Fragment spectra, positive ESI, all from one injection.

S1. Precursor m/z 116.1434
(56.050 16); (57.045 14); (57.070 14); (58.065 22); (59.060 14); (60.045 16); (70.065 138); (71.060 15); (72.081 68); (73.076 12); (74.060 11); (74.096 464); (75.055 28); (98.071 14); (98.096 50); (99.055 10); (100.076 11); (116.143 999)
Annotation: C7H18N+; most likely C7H17N as [M+H]+. No structure assigned. Estimated probability 0.95. Observed at 9.0 min.
Structure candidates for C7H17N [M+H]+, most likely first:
  10% N,N-diethylpropan-2-amine, CCN(CC)C(C)C
  6% CCCN(CC)CC
  84% not listed
Annotated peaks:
  58.065 = C3H8N+
  72.081 = C4H10N+
  74.096 = C4H12N+
  116.143 = C7H18N+ precursor

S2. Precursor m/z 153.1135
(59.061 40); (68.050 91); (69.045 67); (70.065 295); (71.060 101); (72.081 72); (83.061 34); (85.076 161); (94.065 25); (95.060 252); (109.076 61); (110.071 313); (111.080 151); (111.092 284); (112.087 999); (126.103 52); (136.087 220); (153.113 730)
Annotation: Composition C7H13N4+; not identified further. Estimated probability 1.00. Observed at 9.0 min.
Annotated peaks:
  59.061 = C2H7N2+
  68.050 = C4H6N+
  69.045 = C3H5N2+
  70.065 = C4H8N+
  71.060 = C3H7N2+
  72.081 = C4H10N+
  85.076 = C4H9N2+
  95.060 = C5H7N2+
  109.076 = C6H9N2+
  110.071 = C5H8N3+
  111.092 = C6H11N2+
  112.087 = C5H10N3+
  126.103 = C6H12N3+
  136.087 = C7H10N3+
  153.113 = C7H13N4+ precursor

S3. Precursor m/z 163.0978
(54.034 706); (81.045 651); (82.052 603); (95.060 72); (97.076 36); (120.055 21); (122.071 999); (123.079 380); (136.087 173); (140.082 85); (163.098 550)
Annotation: Composition C8H11N4+; not identified further. Estimated probability 1.00. Observed at 9.0 min.
Annotated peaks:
  54.034 = C3H4N+
  81.045 = C4H5N2+
  95.060 = C5H7N2+
  122.071 = C6H8N3+
  123.079 = C6H9N3+•
  136.087 = C7H10N3+
  163.098 = C8H11N4+ precursor

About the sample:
Organism: Mus musculus
MS platform: Q Exactive
Study: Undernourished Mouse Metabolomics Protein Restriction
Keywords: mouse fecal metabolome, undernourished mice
